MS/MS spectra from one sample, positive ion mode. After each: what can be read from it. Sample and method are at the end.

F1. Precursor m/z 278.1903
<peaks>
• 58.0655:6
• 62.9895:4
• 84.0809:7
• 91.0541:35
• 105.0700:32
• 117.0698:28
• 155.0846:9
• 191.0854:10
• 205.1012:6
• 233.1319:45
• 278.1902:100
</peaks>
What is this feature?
Level 2: Amitriptyline | C20H23N | [M+H]+ | CN(C)CCC=C1c2ccccc2CCc2ccccc21. Compound class: Benzenoids / Dibenzocycloheptenes. Elutes at 285 s.
Annotated peaks: 278.1902: C20H24N+ (precursor); 233.1319: C18H17+ loss of C2H7N; 191.0854: C15H11+ loss of C5H13N; 155.0846: C12H11+; 117.0698: C9H9+; 105.0700: C8H9+; 91.0541: C7H7+ benzyl/tropylium; 84.0809: C5H10N+; 58.0655: C3H8N+ dimethyliminium

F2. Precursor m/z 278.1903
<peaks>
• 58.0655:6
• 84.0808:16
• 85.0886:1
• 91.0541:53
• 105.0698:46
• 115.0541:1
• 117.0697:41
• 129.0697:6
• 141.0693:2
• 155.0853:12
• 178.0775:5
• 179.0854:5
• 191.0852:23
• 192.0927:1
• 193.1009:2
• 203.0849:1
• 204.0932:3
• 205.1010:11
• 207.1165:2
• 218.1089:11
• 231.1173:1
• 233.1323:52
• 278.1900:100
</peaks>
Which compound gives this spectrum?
Level 2: Amitriptyline | C20H23N | [M+H]+ | CN(C)CCC=C1c2ccccc2CCc2ccccc21. Compound class: Dibenzocycloheptenes. Elutes at 263 s.
Annotated peaks: 278.1900: C20H24N+ (precursor); 233.1323: C18H17+ loss of C2H7N; 218.1089: C17H14+•; 207.1165: C16H15+ from *C=C1c2ccccc2CCc2ccccc21; 205.1010: C16H13+ from *C=C1c2ccccc2CCc2ccccc21; 193.1009: C15H13+ loss of C5H11N; 191.0852: C15H11+ loss of C5H13N; 179.0854: C14H11+ loss of C6H13N; 155.0853: C12H11+; 141.0693: C11H9+; 129.0697: C10H9+; 117.0697: C9H9+; 115.0541: C9H7+; 105.0698: C8H9+; 91.0541: C7H7+ benzyl/tropylium; 84.0808: C5H10N+; 58.0655: C3H8N+ dimethyliminium

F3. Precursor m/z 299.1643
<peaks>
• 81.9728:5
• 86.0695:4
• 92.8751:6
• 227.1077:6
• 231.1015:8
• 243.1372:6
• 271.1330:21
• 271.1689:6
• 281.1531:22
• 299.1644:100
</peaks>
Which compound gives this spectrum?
Composition C19H23O3+; not identified further. Elutes at 307 s.
Candidates for C19H22O3 [M+H]+, with the chance of each: CC(C)C1=C(O)c2cc3c(cc2C(=O)C1=O)CCCC3(C)C, p=32%; CC(C)C1=C(O)C(=O)c2ccc3c(c2C1=O)CCCC3(C)C, p=4%; not listed, p=64%
Annotated peaks: 299.1644: C19H23O3+ (precursor); 281.1531: C19H21O2+ loss of H2O; 271.1689: C18H23O2+ loss of CO; 271.1330: C17H19O3+ loss of C2H4; 243.1372: C16H19O2+ loss of C3H4O; 231.1015: C14H15O3+ loss of C5H8

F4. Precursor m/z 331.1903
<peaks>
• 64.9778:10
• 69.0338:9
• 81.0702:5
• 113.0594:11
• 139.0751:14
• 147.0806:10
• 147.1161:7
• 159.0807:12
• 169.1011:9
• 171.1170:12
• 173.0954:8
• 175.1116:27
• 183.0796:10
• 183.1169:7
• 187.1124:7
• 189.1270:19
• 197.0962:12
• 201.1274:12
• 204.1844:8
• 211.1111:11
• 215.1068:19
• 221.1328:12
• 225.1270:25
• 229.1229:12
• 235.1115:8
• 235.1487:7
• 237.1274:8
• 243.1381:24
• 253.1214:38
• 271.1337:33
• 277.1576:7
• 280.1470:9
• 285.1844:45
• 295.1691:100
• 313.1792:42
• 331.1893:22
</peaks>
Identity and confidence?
Composition C20H27O4+; not identified further. Elutes at 270 s.
Annotated peaks: 331.1893: C20H27O4+ (precursor); 313.1792: C20H25O3+ loss of H2O; 295.1691: C20H23O2+ loss of 2 H2O; 285.1844: C19H25O2+ loss of CH2O2; 277.1576: C20H21O+ loss of 3 H2O; 271.1337: C17H19O3+ loss of C3H8O; 253.1214: C17H17O2+ loss of C3H10O2; 243.1381: C16H19O2+ loss of C4H8O2; 237.1274: C17H17O+ loss of C3H10O3; 235.1487: C18H19+ loss of C2H8O4; 235.1115: C17H15O+ loss of C3H12O3; 229.1229: C15H17O2+; 225.1270: C16H17O+; 221.1328: C17H17+; 215.1068: C14H15O2+; 211.1111: C15H15O+; 201.1274: C14H17O+; 197.0962: C14H13O+; 189.1270: C13H17O+; 187.1124: C13H15O+; 183.1169: C14H15+; 183.0796: C13H11O+; 175.1116: C12H15O+; 173.0954: C12H13O+; 171.1170: C13H15+; 169.1011: C13H13+; 159.0807: C11H11O+; 147.1161: C11H15+; 147.0806: C10H11O+; 139.0751: C8H11O2+; 113.0594: C6H9O2+; 81.0702: C6H9+; 69.0338: C4H5O+

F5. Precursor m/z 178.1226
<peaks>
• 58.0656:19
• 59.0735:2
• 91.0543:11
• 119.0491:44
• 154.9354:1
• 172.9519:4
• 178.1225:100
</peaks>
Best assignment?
Composition C11H16NO+; not identified further. Elutes at 17 s.
Candidates for C11H16NO [M]+, with the chance of each: (3-formylphenyl)methyl-trimethylazanium, C[N+](C)(C)Cc1cccc(C=O)c1, p=34%; (2-formylphenyl)methyl-trimethylazanium, C[N+](C)(C)Cc1ccccc1C=O, p=27%; trimethyl(phenacyl)azanium, C[N+](C)(C)CC(=O)c1ccccc1, p=16%; (4-formylphenyl)methyl-trimethylazanium, C[N+](C)(C)Cc1ccc(C=O)cc1, p=4%; not listed, p=19%
Annotated peaks: 178.1225: C11H16NO+ (precursor); 119.0491: C8H7O+ loss of C3H9N; 91.0543: C7H7+ loss of C4H9NO; 58.0656: C3H8N+

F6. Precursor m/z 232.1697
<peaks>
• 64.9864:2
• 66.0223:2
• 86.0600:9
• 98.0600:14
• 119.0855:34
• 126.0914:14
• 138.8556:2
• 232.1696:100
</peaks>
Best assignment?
Ion C15H22NO+, likely [M+H]+ of C15H21NO; structure open. Likely class: Benzene and substituted derivatives. Elutes at 309 s.
Annotated peaks: 232.1696: C15H22NO+ (precursor); 126.0914: C7H12NO+; 119.0855: C9H11+; 98.0600: C5H8NO+; 86.0600: C4H8NO+

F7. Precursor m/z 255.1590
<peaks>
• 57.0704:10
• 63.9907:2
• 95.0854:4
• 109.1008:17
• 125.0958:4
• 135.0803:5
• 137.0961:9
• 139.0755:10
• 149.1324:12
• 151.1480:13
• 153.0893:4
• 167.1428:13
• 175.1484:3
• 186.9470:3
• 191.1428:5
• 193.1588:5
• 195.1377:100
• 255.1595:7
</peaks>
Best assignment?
Composition C14H23O4+; not identified further. Elutes at 287 s.
Annotated peaks: 255.1595: C14H23O4+ (precursor); 195.1377: C12H19O2+ loss of C2H4O2; 193.1588: C13H21O+ loss of CH2O3; 191.1428: C13H19O+ loss of CH2O2 + H2O; 167.1428: C11H19O+ loss of C3H4O3; 151.1480: C11H19+; 149.1324: C11H17+; 139.0755: C8H11O2+; 137.0961: C9H13O+; 135.0803: C9H11O+; 109.1008: C8H13+; 95.0854: C7H11+; 57.0704: C4H9+

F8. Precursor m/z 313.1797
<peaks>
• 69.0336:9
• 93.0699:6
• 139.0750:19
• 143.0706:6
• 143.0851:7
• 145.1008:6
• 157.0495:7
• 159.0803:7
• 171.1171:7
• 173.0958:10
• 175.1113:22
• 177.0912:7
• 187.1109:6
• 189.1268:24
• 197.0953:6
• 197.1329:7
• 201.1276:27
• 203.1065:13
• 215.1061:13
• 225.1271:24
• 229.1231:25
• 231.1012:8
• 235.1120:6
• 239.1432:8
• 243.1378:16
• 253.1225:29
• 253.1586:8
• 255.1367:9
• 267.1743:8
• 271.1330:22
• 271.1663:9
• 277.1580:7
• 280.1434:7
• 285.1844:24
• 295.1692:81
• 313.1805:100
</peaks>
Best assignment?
Composition C20H25O3+; not identified further. Elutes at 303 s.
Annotated peaks: 313.1805: C20H25O3+ (precursor); 295.1692: C20H23O2+ loss of H2O; 285.1844: C19H25O2+ loss of CO; 277.1580: C20H21O+ loss of 2 H2O; 271.1330: C17H19O3+ loss of C3H6; 267.1743: C19H23O+ loss of CH2O2; 253.1586: C18H21O+ loss of C2H4O2; 253.1225: C17H17O2+ loss of C3H8O; 243.1378: C16H19O2+ loss of C4H6O; 239.1432: C17H19O+ loss of C3H6O2; 235.1120: C17H15O+ loss of C3H10O2; 231.1012: C14H15O3+ loss of C6H10; 229.1231: C15H17O2+ loss of C5H8O; 225.1271: C16H17O+ loss of C4H8O2; 215.1061: C14H15O2+ loss of C6H10O; 203.1065: C13H15O2+; 201.1276: C14H17O+; 197.1329: C15H17+; 197.0953: C14H13O+; 189.1268: C13H17O+; 187.1109: C13H15O+; 177.0912: C11H13O2+; 175.1113: C12H15O+; 173.0958: C12H13O+; 171.1171: C13H15+; 159.0803: C11H11O+; 145.1008: C11H13+; 143.0851: C11H11+; 143.0706: C7H11O3+; 139.0750: C8H11O2+; 93.0699: C7H9+; 69.0336: C4H5O+

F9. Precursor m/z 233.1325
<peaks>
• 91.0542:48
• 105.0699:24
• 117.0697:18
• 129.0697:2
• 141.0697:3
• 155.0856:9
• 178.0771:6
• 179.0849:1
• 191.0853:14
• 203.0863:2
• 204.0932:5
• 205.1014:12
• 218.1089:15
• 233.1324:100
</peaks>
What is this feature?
Composition C18H17+; not identified further. Elutes at 263 s.
Annotated peaks: 233.1324: C18H17+ (precursor); 218.1089: C17H14+•; 205.1014: C16H13+ loss of C2H4; 204.0932: C16H12+•; 203.0863: C16H11+ loss of C2H6; 191.0853: C15H11+ loss of C3H6; 178.0771: C14H10+•; 155.0856: C12H11+ loss of C6H6; 141.0697: C11H9+ loss of C7H8; 117.0697: C9H9+; 105.0699: C8H9+; 91.0542: C7H7+

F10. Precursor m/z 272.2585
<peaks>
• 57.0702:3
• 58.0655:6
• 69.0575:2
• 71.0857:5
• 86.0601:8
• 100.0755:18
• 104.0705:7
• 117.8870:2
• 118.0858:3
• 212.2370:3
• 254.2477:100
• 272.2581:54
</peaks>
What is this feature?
Ion C16H34NO2+, likely [M+H]+ of C16H33NO2; structure open. Elutes at 312 s.
Candidates for C16H33NO2 [M+H]+, with the chance of each: CCCCCCCCCCCCN1CCOC(O)C1 (in silico), p=11%; not listed, p=89%
Annotated peaks: 272.2581: C16H34NO2+ (precursor); 254.2477: C16H32NO+ loss of H2O; 104.0705: C4H10NO2+; 100.0755: C5H10NO+; 86.0601: C4H8NO+; 71.0857: C5H11+; 58.0655: C3H8N+

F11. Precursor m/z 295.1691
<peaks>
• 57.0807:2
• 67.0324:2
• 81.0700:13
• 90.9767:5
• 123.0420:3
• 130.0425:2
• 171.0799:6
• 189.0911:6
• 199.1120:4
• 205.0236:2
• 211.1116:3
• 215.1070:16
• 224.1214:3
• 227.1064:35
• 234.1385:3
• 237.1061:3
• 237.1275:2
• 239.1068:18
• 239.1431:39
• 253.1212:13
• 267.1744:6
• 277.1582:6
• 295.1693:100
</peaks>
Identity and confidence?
Composition C20H23O2+; not identified further. Elutes at 259 s.
Annotated peaks: 295.1693: C20H23O2+ (precursor); 277.1582: C20H21O+ loss of H2O; 267.1744: C19H23O+ loss of CO; 239.1431: C17H19O+ loss of C3H4O; 239.1068: C16H15O2+ loss of C4H8; 237.1275: C17H17O+ loss of C3H6O; 227.1064: C15H15O2+ loss of C5H8; 215.1070: C14H15O2+ loss of C6H8; 211.1116: C15H15O+ loss of C5H8O; 199.1120: C14H15O+ loss of C6H8O; 189.0911: C12H13O2+; 171.0799: C12H11O+; 81.0700: C6H9+

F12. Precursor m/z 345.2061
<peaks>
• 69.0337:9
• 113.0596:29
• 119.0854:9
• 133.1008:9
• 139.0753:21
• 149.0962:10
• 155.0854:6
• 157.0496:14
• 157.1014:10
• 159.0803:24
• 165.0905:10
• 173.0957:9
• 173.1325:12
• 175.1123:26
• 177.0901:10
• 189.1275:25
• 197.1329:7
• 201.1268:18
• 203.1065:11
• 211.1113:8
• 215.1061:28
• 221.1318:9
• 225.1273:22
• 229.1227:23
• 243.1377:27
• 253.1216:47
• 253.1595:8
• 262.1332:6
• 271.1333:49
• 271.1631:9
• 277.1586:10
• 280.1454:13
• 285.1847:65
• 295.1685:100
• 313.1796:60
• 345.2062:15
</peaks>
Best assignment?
Composition C21H29O4+; not identified further. Elutes at 302 s.
Annotated peaks: 345.2062: C21H29O4+ (precursor); 313.1796: C20H25O3+ loss of CH4O; 295.1685: C20H23O2+ loss of CH6O2; 285.1847: C19H25O2+ loss of C2H4O2; 280.1454: C19H20O2+•; 277.1586: C20H21O+ loss of CH8O3; 271.1333: C17H19O3+ loss of C4H10O; 253.1595: C18H21O+ loss of C3H8O3; 243.1377: C16H19O2+; 229.1227: C15H17O2+; 225.1273: C16H17O+; 215.1061: C14H15O2+; 211.1113: C15H15O+; 203.1065: C13H15O2+; 201.1268: C14H17O+; 197.1329: C15H17+; 189.1275: C13H17O+; 177.0901: C11H13O2+; 175.1123: C12H15O+; 173.1325: C13H17+; 173.0957: C12H13O+; 165.0905: C10H13O2+; 159.0803: C11H11O+; 157.1014: C12H13+; 157.0496: C7H9O4+; 155.0854: C12H11+; 149.0962: C10H13O+; 139.0753: C8H11O2+; 133.1008: C10H13+; 119.0854: C9H11+; 113.0596: C6H9O2+; 69.0337: C4H5O+

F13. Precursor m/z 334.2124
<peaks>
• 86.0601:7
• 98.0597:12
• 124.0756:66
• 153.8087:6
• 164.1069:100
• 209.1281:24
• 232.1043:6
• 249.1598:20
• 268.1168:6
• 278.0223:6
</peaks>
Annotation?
Ion C18H28N3O3+, likely [M+H]+ of C18H27N3O3; structure open. Elutes at 158 s.
Candidates for C18H27N3O3 [M+H]+, with the chance of each: O=C1CCCN1C=CCC(CCN1CCCC1=O)N1CCCC1=O (in silico), p=7%; O=C1CCCN1C1CC(N2CCCC2=O)CC(N2CCCC2=O)C1 (in silico), p=3%; not listed, p=90%
Annotated peaks: 249.1598: C14H21N2O2+ loss of C4H7NO; 209.1281: C11H17N2O2+; 164.1069: C10H14NO+; 124.0756: C7H10NO+; 98.0597: C5H8NO+; 86.0601: C4H8NO+

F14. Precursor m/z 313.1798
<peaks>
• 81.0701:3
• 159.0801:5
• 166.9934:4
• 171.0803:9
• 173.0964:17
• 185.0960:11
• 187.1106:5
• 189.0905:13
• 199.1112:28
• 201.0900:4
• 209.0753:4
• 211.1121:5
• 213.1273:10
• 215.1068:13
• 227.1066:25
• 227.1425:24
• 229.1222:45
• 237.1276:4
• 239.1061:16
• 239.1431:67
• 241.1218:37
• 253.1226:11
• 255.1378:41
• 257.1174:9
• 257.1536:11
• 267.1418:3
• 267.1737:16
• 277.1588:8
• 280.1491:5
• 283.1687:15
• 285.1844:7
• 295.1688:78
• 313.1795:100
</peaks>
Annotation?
Composition C20H25O3+; not identified further. Elutes at 258 s.
Annotated peaks: 313.1795: C20H25O3+ (precursor); 295.1688: C20H23O2+ loss of H2O; 285.1844: C19H25O2+ loss of CO; 283.1687: C19H23O2+ loss of CH2O; 277.1588: C20H21O+ loss of 2 H2O; 267.1737: C19H23O+ loss of CH2O2; 257.1536: C17H21O2+ loss of C3H4O; 257.1174: C16H17O3+ loss of C4H8; 255.1378: C17H19O2+ loss of C3H6O; 253.1226: C17H17O2+ loss of C3H8O; 241.1218: C16H17O2+ loss of C4H8O; 239.1431: C17H19O+ loss of C3H6O2; 239.1061: C16H15O2+ loss of C4H10O; 237.1276: C17H17O+ loss of C3H8O2; 229.1222: C15H17O2+ loss of C5H8O; 227.1425: C16H19O+ loss of C4H6O2; 227.1066: C15H15O2+ loss of C5H10O; 215.1068: C14H15O2+ loss of C6H10O; 213.1273: C15H17O+; 211.1121: C15H15O+; 201.0900: C13H13O2+; 199.1112: C14H15O+; 189.0905: C12H13O2+; 185.0960: C13H13O+; 173.0964: C12H13O+; 171.0803: C12H11O+; 159.0801: C11H11O+; 81.0701: C6H9+

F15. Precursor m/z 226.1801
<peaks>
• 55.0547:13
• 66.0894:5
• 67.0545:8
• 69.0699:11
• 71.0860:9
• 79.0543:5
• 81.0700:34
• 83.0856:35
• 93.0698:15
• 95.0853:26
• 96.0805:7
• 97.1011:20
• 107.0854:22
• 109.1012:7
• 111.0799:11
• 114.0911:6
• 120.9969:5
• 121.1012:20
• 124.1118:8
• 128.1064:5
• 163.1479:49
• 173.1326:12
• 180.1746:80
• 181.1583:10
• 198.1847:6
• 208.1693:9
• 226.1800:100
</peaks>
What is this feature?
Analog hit: FA 13:1;O2 | [M+H-H2O]+ | delta -0.9840 | +HN -O. (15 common, 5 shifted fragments) That gives C13H24NO2+. Likely change: O replaced by NH (such as acid to amide). The scaffold is a hypothesis. Elutes at 262 s.
Annotated peaks: 226.1800: C13H24NO2+ (precursor); 181.1583: C12H21O+ loss of CH3NO; 180.1746: C12H22N+ loss of CH2O2; 163.1479: C12H19+ loss of CH5NO2; 128.1064: C7H14NO+ loss of C6H10O; 124.1118: C8H14N+; 121.1012: C9H13+; 114.0911: C6H12NO+; 111.0799: C7H11O+; 109.1012: C8H13+; 107.0854: C8H11+; 97.1011: C7H13+; 96.0805: C6H10N+; 95.0853: C7H11+; 93.0698: C7H9+; 83.0856: C6H11+; 81.0700: C6H9+; 79.0543: C6H7+; 71.0860: C5H11+; 69.0699: C5H9+; 67.0545: C5H7+; 55.0547: C4H7+

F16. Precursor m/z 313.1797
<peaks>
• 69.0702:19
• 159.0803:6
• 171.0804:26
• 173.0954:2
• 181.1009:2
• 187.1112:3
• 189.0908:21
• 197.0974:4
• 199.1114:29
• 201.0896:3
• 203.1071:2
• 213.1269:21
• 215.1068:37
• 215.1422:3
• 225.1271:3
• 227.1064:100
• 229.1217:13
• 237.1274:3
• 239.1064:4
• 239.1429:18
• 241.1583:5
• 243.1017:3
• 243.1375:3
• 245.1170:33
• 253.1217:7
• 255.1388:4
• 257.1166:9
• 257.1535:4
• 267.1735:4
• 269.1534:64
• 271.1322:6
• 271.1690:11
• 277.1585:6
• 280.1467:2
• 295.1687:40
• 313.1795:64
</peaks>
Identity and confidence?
Composition C20H25O3+; not identified further. Elutes at 281 s.
Annotated peaks: 313.1795: C20H25O3+ (precursor); 295.1687: C20H23O2+ loss of H2O; 277.1585: C20H21O+ loss of 2 H2O; 271.1690: C18H23O2+ loss of C2H2O; 271.1322: C17H19O3+ loss of C3H6; 269.1534: C18H21O2+ loss of C2H4O; 267.1735: C19H23O+ loss of CH2O2; 257.1166: C16H17O3+ loss of C4H8; 253.1217: C17H17O2+ loss of C3H8O; 245.1170: C15H17O3+ loss of C5H8; 241.1583: C17H21O+ loss of C3H4O2; 239.1429: C17H19O+ loss of C3H6O2; 229.1217: C15H17O2+ loss of C5H8O; 227.1064: C15H15O2+ loss of C5H10O; 215.1068: C14H15O2+ loss of C6H10O; 213.1269: C15H17O+; 199.1114: C14H15O+; 189.0908: C12H13O2+; 171.0804: C12H11O+; 159.0803: C11H11O+; 69.0702: C5H9+

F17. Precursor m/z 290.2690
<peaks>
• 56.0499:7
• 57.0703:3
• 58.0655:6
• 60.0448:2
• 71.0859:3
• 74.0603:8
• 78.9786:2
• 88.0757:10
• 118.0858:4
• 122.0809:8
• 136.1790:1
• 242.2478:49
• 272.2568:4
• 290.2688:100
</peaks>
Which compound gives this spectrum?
Ion C16H36NO3+, likely [M+H]+ of C16H35NO3; structure open. Likely class: Organonitrogen compounds. Elutes at 307 s.
Candidates for C16H35NO3 [M+H]+, with the chance of each: N,N-bis(2-hydroxyethyl)dodecan-1-amine oxide, CCCCCCCCCCCC[N+]([O-])(CCO)CCO, p=49%; not listed, p=51%
Annotated peaks: 290.2688: C16H36NO3+ (precursor); 242.2478: C15H32NO+ loss of CH4O2; 122.0809: C4H12NO3+; 118.0858: C5H12NO2+; 88.0757: C4H10NO+; 74.0603: C3H8NO+; 71.0859: C5H11+; 58.0655: C3H8N+; 57.0703: C4H9+; 56.0499: C3H6N+

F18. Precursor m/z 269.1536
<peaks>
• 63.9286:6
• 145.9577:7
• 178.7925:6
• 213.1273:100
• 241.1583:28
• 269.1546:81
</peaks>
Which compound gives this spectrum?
Composition C18H21O2+; not identified further. Elutes at 314 s.
Candidates for C18H20O2 [M+H]+, with the chance of each: O=C1C2C3=C(CCCC3)C1C13CCCCC1=CC(=O)C23, p=23%; not listed, p=77%
Annotated peaks: 269.1546: C18H21O2+ (precursor); 241.1583: C17H21O+ loss of CO; 213.1273: C15H17O+ loss of C3H4O

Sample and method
Source given for the study: environmental samples
MS platform: Q Exactive
Method: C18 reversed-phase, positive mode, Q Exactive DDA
Material: soil
Dataset: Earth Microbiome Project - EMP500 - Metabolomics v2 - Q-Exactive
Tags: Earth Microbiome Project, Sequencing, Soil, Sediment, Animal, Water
